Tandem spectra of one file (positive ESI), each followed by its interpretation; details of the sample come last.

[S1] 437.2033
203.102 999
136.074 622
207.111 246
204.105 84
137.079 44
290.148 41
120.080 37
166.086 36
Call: Likely formula C20H28N4O7 ([M+H]+, ion C20H29N4O7+). Likely class: Polypeptides. It comes off at 2.6 min.
Peaks: 136.074 C8H10NO+; 203.102 C8H15N2O4+; 207.111 C11H15N2O2+; 290.148 C15H20N3O3+ (C5H9NO4 lost)
Chance of each structure for C20H28N4O7 [M+H]+: 21% CC(N)C(=O)NC(Cc1ccc(O)cc1)C(=O)N1CCCC1C(=O)NC(CO)C(=O)O (in silico); 79% other

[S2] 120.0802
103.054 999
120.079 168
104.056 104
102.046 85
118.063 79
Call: Ion formula C8H10N+; adduct and structure open. It comes off at 2.5 min.
Peaks: 103.054 C8H7+ (NH3 lost); 120.079 precursor

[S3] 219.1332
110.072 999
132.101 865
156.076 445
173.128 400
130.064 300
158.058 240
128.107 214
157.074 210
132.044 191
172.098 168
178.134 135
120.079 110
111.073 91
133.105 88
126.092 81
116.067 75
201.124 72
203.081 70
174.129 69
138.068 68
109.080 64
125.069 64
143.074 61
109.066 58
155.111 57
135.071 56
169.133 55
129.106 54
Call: Ion formula C9H19N2O4+; adduct and structure open. Likely class: Carboxylic acids and derivatives. May be an in-source fragment. It comes off at 2.2 min.
Peaks: 126.092 C7H12NO+ (C2H7NO3 lost); 128.107 C7H14NO+ (C2H5NO3 lost); 130.064 C9H8N+ (H11NO4 lost); 132.101 C6H14NO2+ (C3H5NO2 lost); 173.128 C8H17N2O2+ (CH2O2 lost)

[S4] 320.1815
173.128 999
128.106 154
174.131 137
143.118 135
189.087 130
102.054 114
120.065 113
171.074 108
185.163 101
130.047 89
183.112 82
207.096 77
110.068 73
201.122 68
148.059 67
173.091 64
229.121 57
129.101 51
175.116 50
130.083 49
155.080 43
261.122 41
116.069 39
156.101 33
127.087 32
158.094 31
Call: Likely formula C13H25N3O6 ([M+H]+, ion C13H26N3O6+). It comes off at 1.9 min.
Peaks: 102.054 C4H8NO2+; 120.065 C4H10NO3+; 128.106 C7H14NO+ (C6H12N2O5 lost); 129.101 C6H13N2O+ (C7H13NO5 lost); 143.118 C7H15N2O+ (C6H11NO5 lost); 155.080 C7H11N2O2+ (C6H15NO4 lost); 173.091 C7H13N2O3+ (C6H13NO3 lost); 173.128 C8H17N2O2+ (C5H9NO4 lost); 183.112 C9H15N2O2+ (C4H11NO4 lost); 185.163 C10H21N2O+ (C3H5NO5 lost); 189.087 C7H13N2O4+ (C6H13NO2 lost); 201.122 C9H17N2O3+ (C4H9NO3 lost); 207.096 C7H15N2O5+ (C6H11NO lost)
Chance of each structure for C13H25N3O6 [M+H]+: 6% Leu-Ser-Thr, CC(C)CC(N)C(=O)NC(CO)C(=O)NC(C(=O)O)C(C)O; 4% Ile-Ser-Thr, CCC(C)C(N)C(=O)NC(CO)C(=O)NC(C(=O)O)C(C)O; 3% Ser-Leu-Thr, CC(C)CC(NC(=O)C(N)CO)C(=O)NC(C(=O)O)C(C)O; 87% other

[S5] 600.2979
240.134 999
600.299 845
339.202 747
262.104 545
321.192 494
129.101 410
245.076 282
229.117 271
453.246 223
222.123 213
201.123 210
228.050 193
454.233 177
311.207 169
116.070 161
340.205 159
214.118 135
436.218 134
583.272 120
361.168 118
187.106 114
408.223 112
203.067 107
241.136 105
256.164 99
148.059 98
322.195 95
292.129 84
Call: Likely formula C25H41N7O10 ([M+H]+, ion C25H42N7O10+). Likely class: Peptidomimetics. It comes off at 2.2 min.
Peaks: 116.070 C5H10NO2+; 129.101 C6H13N2O+; 148.059 C5H10NO4+; 201.123 C9H17N2O3+; 203.067 C8H7N6O+; 214.118 C9H16N3O3+; 222.123 C11H16N3O2+; 229.117 C10H17N2O4+; 240.134 C11H18N3O3+; 256.164 C12H22N3O3+; 262.104 C10H12N7O2+; 311.207 C15H27N4O3+; 408.223 C19H30N5O5+ (C6H12N2O5 lost); 436.218 C20H30N5O6+ (C5H12N2O4 lost); 600.299 precursor
Chance of each structure for C25H41N7O10 [M+H]+: 15% CC(C)C(NC(=O)C(CCCCN)NC(=O)C1CCC(=O)N1)C(=O)NC(CC(N)=O)C(=O)NC(CCC(=O)O)C(=O)O (in silico); 85% other

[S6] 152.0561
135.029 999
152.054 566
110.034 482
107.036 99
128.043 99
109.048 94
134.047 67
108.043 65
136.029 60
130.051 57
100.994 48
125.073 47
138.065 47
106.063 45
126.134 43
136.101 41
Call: Level 2: guanine | C5H5N5O | [M+H]+ | Nc1nc(=O)c2[nH]cnc2[nH]1. (Imidazopyrimidines). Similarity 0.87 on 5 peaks. It comes off at 1.9 min.
Peaks: 110.034 C4H4N3O+ (CH2N2 lost); 135.029 C5H3N4O+ (NH3 lost)

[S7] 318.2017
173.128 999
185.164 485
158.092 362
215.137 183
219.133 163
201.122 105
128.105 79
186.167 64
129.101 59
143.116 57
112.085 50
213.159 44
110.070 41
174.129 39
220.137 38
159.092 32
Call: Likely formula C14H27N3O5 ([M+H]+, ion C14H28N3O5+). It comes off at 2.2 min.
Peaks: 110.070 C5H8N3+; 129.101 C6H13N2O+ (C8H15NO4 lost); 158.092 C6H12N3O2+ (C8H16O3 lost); 173.128 C8H17N2O2+ (C6H11NO3 lost); 185.164 C10H21N2O+ (C4H7NO4 lost); 201.122 C9H17N2O3+ (C5H11NO2 lost); 213.159 C11H21N2O2+ (C3H7NO3 lost); 215.137 C10H19N2O3+ (C4H9NO2 lost); 219.133 C9H19N2O4+ (C5H9NO lost)

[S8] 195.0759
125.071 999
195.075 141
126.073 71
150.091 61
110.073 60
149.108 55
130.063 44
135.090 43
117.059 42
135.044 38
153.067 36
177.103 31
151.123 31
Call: Ion formula C9H11N2O3+; adduct and structure open. It comes off at 1.9 min.
Peaks: 125.071 C6H9N2O+ (C3H2O2 lost); 195.075 precursor

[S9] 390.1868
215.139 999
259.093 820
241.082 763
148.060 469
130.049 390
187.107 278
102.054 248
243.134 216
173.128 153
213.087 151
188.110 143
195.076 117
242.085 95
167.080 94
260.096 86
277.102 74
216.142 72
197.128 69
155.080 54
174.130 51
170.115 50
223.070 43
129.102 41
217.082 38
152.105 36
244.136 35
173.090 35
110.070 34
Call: Likely formula C16H27N3O8 ([M+H]+, ion C16H28N3O8+). Likely class: Polypeptides. It comes off at 2.2 min.
Peaks: 102.054 C4H8NO2+; 129.102 C6H13N2O+; 130.049 C5H8NO3+; 148.060 C5H10NO4+; 155.080 C7H11N2O2+; 173.128 C8H17N2O2+; 187.107 C8H15N2O3+; 195.076 C9H11N2O3+ (C7H17NO5 lost); 197.128 C10H17N2O2+ (C6H11NO6 lost); 215.139 C10H19N2O3+ (C6H9NO5 lost); 241.082 C10H13N2O5+ (C6H15NO3 lost); 259.093 C13H13N3O3+•; 277.102 C10H17N2O7+ (C6H11NO lost)
Chance of each structure for C16H27N3O8 [M+H]+: 8% Ile-Glu-Glu, CCC(C)C(N)C(=O)NC(CCC(=O)O)C(=O)NC(CCC(=O)O)C(=O)O; 8% Leu-Glu-Glu, CC(C)CC(N)C(=O)NC(CCC(=O)O)C(=O)NC(CCC(=O)O)C(=O)O; 84% other

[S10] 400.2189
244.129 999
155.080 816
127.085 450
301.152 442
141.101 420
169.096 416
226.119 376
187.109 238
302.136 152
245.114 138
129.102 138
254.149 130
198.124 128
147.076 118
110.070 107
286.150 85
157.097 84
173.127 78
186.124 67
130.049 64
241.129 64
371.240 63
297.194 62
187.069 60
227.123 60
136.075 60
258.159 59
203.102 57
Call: Likely formula C17H29N5O6 ([M+H]+, ion C17H30N5O6+). Likely class: Polypeptides. It comes off at 2.2 min.
Peaks: 110.070 C5H8N3+; 127.085 C6H11N2O+; 129.102 C6H13N2O+; 130.049 C5H8NO3+; 136.075 C8H10NO+; 141.101 C7H13N2O+; 147.076 C5H11N2O3+; 155.080 C7H11N2O2+; 157.097 C7H13N2O2+; 169.096 C8H13N2O2+; 173.127 C8H17N2O2+; 186.124 C8H16N3O2+; 187.109 C11H13N3+•; 198.124 C9H16N3O2+; 203.102 C8H15N2O4+ (C9H15N3O2 lost); 226.119 C12H18O4+•; 241.129 C10H17N4O3+ (C7H13NO3 lost); 254.149 C12H20N3O3+ (C5H10N2O3 lost); 258.159 C15H20N3O+ (C2H10N2O5 lost); 286.150 C11H20N5O4+ (C6H10O2 lost); 302.136 C15H18N4O3+•
Chance of each structure for C17H29N5O6 [M+H]+: 23% CC(NC(=O)C1CCCN1C(=O)CNC(=O)C(N)C(C)C)C(=O)NCC(=O)O (in silico); 77% other

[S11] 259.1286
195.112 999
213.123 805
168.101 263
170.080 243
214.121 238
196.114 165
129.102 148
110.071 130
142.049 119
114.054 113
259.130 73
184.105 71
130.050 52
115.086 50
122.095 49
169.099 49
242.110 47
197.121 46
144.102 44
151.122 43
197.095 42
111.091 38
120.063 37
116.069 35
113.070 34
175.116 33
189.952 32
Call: Ion formula probably C11H19N2O5+. It comes off at 2.1 min.
Peaks: 114.054 C5H8NO2+ (C6H11NO3 lost); 115.086 C5H11N2O+ (C6H8O4 lost); 122.095 C8H12N+ (C3H7NO5 lost); 129.102 C6H13N2O+ (C5H6O4 lost); 130.050 C5H8NO3+ (C6H11NO2 lost); 142.049 C6H8NO3+ (C5H11NO2 lost); 144.102 C7H14NO2+ (C4H5NO3 lost); 151.122 C9H15N2+ (C2H4O5 lost); 168.101 C9H14NO2+ (C2H5NO3 lost); 170.080 C8H12NO3+ (C3H7NO2 lost); 195.112 C10H15N2O2+ (CH2O2 + H2O lost); 213.123 C10H17N2O3+ (CH2O2 lost); 259.130 precursor

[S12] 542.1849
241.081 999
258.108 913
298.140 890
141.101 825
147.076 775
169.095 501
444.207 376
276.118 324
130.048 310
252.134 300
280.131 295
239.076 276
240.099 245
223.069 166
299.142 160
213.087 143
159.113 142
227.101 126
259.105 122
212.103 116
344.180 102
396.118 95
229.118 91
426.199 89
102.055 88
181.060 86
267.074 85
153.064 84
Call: Likely formula C18H32N5O12P ([M+H]+, ion C18H33N5O12P+). Likely class: Polypeptides. It comes off at 2.7 min.
Peaks: 102.055 C4H8NO2+; 130.048 C5H8NO3+; 141.101 C7H13N2O+; 147.076 C5H11N2O3+; 159.113 C7H15N2O2+; 169.095 C6H11N5O+•; 181.060 C8H9N2O3+; 213.087 C7H18O5P+; 223.069 C8H9N5O3+•; 227.101 C10H15N2O4+; 239.076 C9H11N4O4+; 240.099 C8H19NO5P+; 241.081 C10H13N2O5+; 258.108 C10H16N3O5+; 259.105 C7H20N2O6P+; 267.074 C15H11N2O3+; 344.180 C15H26N3O6+ (C3H7N2O6P lost); 426.199 C16H33N3O8P+ (C2N2O4 lost); 444.207 C18H30N5O8+ (H3PO4 lost)

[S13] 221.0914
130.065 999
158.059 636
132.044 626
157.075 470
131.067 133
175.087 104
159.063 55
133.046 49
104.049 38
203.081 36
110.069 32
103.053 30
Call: Likely formula C11H12N2O3 ([M+H]+, ion C11H13N2O3+). Likely class: Indoles and derivatives. It comes off at 2.0 min.
Peaks: 130.065 C9H8N+ (C2H5NO3 lost); 132.044 C8H6NO+ (C3H7NO2 lost); 157.075 C10H9N2+ (CH2O2 + H2O lost); 158.059 C10H8NO+ (CH5NO2 lost); 175.087 C10H11N2O+ (CH2O2 lost)
Chance of each structure for C11H12N2O3 [M+H]+: 39% Oxindolylalanine, NC(CC1C(=O)Nc2ccccc21)C(=O)O; 5% 2-amino-3-(3-hydroxyindol-3-yl)propanoic acid, NC(CC1(O)C=Nc2ccccc21)C(=O)O; 4% 2-(3-amino-2-oxo-3,4-dihydro-1H-quinolin-4-yl)acetic acid, NC1C(=O)Nc2ccccc2C1CC(=O)O; 3% NC1CC2(O)C(O)c3ccccc3N2C1=O (in silico); 49% other

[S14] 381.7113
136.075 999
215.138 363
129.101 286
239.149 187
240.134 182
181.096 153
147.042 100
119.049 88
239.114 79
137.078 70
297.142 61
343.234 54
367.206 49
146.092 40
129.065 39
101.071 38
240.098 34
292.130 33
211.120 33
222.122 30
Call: Unassigned. It comes off at 2.3 min.

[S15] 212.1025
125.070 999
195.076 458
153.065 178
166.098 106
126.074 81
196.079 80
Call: Likely formula C9H13N3O3 ([M+H]+, ion C9H14N3O3+). Likely class: Carboxylic acids and derivatives. It comes off at 1.9 min.
Peaks: 125.070 C6H9N2O+ (C3H5NO2 lost); 153.065 C7H9N2O2+ (C2H5NO lost); 166.098 C8H12N3O+ (CH2O2 lost); 195.076 C9H11N2O3+ (NH3 lost)
Chance of each structure for C9H13N3O3 [M+H]+: 6% NC(=O)CC1NC(=O)C2CCCN2C1=O (in silico); 4% 2-amino-3-(4,6-dimethyl-2-oxopyrimidin-1-yl)propanoic acid, Cc1cc(C)n(CC(N)C(=O)O)c(=O)n1; 90% other

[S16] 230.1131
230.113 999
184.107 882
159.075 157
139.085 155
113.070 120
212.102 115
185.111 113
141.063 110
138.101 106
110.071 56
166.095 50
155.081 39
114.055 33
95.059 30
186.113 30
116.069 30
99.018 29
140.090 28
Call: Likely formula C9H15N3O4 ([M+H]+, ion C9H16N3O4+). Likely class: Carboxylic acids and derivatives. It comes off at 2.4 min.
Peaks: 110.071 C5H8N3+ (C4H8O4 lost); 113.070 C5H9N2O+ (C4H7NO3 lost); 155.081 C7H11N2O2+ (C2H5NO2 lost); 159.075 C6H11N2O3+ (C3H5NO lost); 184.107 C8H14N3O2+ (CH2O2 lost); 212.102 C9H14N3O3+ (H2O lost); 230.113 precursor

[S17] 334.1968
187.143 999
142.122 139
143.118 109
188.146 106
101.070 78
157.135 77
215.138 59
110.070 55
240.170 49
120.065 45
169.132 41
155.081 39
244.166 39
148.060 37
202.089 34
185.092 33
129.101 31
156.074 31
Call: Likely formula C14H27N3O6 ([M+H]+, ion C14H28N3O6+). Likely class: Polypeptides. It comes off at 2.2 min.
Peaks: 101.070 C4H9N2O+; 110.070 C5H8N3+; 120.065 C4H10NO3+; 142.122 C8H16NO+ (C6H12N2O5 lost); 143.118 C7H15N2O+ (C7H13NO5 lost); 169.132 C9H17N2O+ (C5H11NO5 lost); 187.143 C9H19N2O2+ (C5H9NO4 lost); 215.138 C10H19N2O3+ (C4H9NO3 lost); 240.170 C12H22N3O2+ (C2H6O4 lost)
Chance of each structure for C14H27N3O6 [M+H]+: 10% Leu-Thr-Thr, CC(C)CC(N)C(=O)NC(C(=O)NC(C(=O)O)C(C)O)C(C)O; 4% Ile-Thr-Thr, CCC(C)C(N)C(=O)NC(C(=O)NC(C(=O)O)C(C)O)C(C)O; 4% Thr-Ile-Thr, CCC(C)C(NC(=O)C(N)C(C)O)C(=O)NC(C(=O)O)C(C)O; 82% other

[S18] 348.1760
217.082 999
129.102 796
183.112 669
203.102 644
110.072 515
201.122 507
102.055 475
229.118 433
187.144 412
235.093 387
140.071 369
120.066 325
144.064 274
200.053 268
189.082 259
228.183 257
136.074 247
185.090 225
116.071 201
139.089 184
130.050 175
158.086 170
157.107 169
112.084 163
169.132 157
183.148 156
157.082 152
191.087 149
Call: Likely formula C14H25N3O7 ([M+H]+, ion C14H26N3O7+). It comes off at 2.0 min.
Peaks: 102.055 C4H8NO2+; 120.066 C4H10NO3+; 129.102 C6H13N2O+; 130.050 C5H8NO3+; 136.074 C8H10NO+; 140.071 C7H10NO2+; 144.064 C6H10NO3+; 183.112 C9H15N2O2+ (C5H11NO5 lost); 183.148 C10H19N2O+ (C4H7NO6 lost); 187.144 C9H19N2O2+ (C5H7NO5 lost); 201.122 C9H17N2O3+ (C5H9NO4 lost); 203.102 C8H15N2O4+ (C6H11NO3 lost); 217.082 C8H13N2O5+ (C6H13NO2 lost); 229.118 C10H17N2O4+ (C4H9NO3 lost); 235.093 C11H13N3O3+•

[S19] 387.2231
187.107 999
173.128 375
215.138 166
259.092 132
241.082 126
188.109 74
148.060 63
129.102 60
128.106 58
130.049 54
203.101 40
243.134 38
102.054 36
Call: Likely formula C17H30N4O6 ([M+H]+, ion C17H31N4O6+). Likely class: Polypeptides. It comes off at 2.1 min.
Peaks: 128.106 C7H14NO+; 129.102 C6H13N2O+; 130.049 C5H8NO3+; 148.060 C5H10NO4+; 173.128 C8H17N2O2+; 187.107 C8H15N2O3+; 215.138 C10H19N2O3+ (C7H12N2O3 lost); 259.092 C10H15N2O6+ (C7H16N2 lost)
Chance of each structure for C17H30N4O6 [M+H]+: 8% CCC(C)C(NC(=O)C(N)CO)C(=O)N1CCCC1C(=O)NC(C)C(=O)O (in silico); 7% CC(C)CC(NC(=O)C(N)CO)C(=O)N1CCCC1C(=O)NC(C)C(=O)O (in silico); 3% CC(NC(=O)C1CCCN1C(=O)C(NC(=O)C(N)C(C)O)C(C)C)C(=O)O (in silico); 82% other

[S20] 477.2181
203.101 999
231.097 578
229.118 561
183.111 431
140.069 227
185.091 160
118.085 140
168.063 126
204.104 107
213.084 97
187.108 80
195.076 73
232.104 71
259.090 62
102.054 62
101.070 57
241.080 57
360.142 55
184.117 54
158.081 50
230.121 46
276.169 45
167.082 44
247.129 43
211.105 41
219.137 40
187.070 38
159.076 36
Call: Likely formula C19H32N4O10 ([M+H]+, ion C19H33N4O10+). Likely class: Polypeptides. It comes off at 2.6 min.
Peaks: 101.070 C4H9N2O+; 102.054 C4H8NO2+; 118.085 C5H12NO2+; 140.069 C7H10NO2+; 158.081 C7H12NO3+; 168.063 C6H8N4O2+•; 183.111 C9H15N2O2+; 185.091 C8H13N2O3+; 187.108 C8H15N2O3+; 195.076 C9H11N2O3+; 203.101 C8H15N2O4+; 229.118 C10H17N2O4+; 231.097 C9H15N2O5+; 259.090 C10H15N2O6+; 276.169 C15H22N3O2+
Chance of each structure for C19H32N4O10 [M+H]+: 14% CC(C)C(NC(=O)C(CCC(=O)O)NC(=O)C(CCC(=O)O)NC(=O)C(N)C(C)O)C(=O)O (in silico); 86% other

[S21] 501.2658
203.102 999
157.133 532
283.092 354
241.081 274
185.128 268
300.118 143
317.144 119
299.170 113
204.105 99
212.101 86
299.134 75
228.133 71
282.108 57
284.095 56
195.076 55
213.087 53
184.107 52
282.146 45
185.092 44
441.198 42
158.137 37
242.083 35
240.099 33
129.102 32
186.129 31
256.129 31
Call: Likely formula C21H36N6O8 ([M+H]+, ion C21H37N6O8+). Likely class: Polypeptides. It comes off at 2.4 min.
Peaks: 157.133 C8H17N2O+; 184.107 C8H14N3O2+; 185.092 C8H13N2O3+; 185.128 C9H17N2O2+; 195.076 C9H11N2O3+; 203.102 C8H15N2O4+; 213.087 C10H9N6+; 228.133 C10H18N3O3+; 283.092 C12H15N2O6+; 299.134 C12H19N4O5+; 300.118 C12H18N3O6+; 317.144 C12H21N4O6+ (C9H16N2O2 lost)
Chance of each structure for C21H36N6O8 [M+H]+: 7% CC(C)CC(NC(=O)C(C)N)C(=O)NC(CC(N)=O)C(=O)N1CCCC1C(=O)NC(CO)C(=O)O (in silico); 4% CCC(C)C(NC(=O)C(C)N)C(=O)NC(CC(N)=O)C(=O)N1CCCC1C(=O)NC(CO)C(=O)O (in silico); 89% other

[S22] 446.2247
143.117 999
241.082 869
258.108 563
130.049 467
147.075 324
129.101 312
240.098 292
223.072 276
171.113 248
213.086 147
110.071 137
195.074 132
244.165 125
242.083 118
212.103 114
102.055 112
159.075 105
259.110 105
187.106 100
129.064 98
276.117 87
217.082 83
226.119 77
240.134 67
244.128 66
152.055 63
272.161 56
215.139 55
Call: Likely formula C18H31N5O8 ([M+H]+, ion C18H32N5O8+). It comes off at 1.8 min.
Peaks: 102.055 C4H8NO2+; 110.071 C5H8N3+; 129.064 C5H9N2O2+; 129.101 C6H13N2O+; 130.049 C5H8NO3+; 143.117 C7H15N2O+; 147.075 C5H11N2O3+; 152.055 C4H10NO5+; 187.106 C8H15N2O3+; 195.074 C7H9N5O2+•; 212.103 C11H16O4+•; 213.086 C9H13N2O4+; 215.139 C10H19N2O3+; 217.082 C8H13N2O5+; 240.134 C11H18N3O3+; 241.082 C10H13N2O5+; 244.128 C10H18N3O4+; 244.165 C11H22N3O3+; 276.117 C10H18N3O6+ (C8H14N2O2 lost)

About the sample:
Acquired on: maXis
Medium: BHI broth, anaerobic
Time: day 11
Run type: medium control
Extract: methanol-water (4:1)
Project: C.acnes and S.aureus BHI coculture
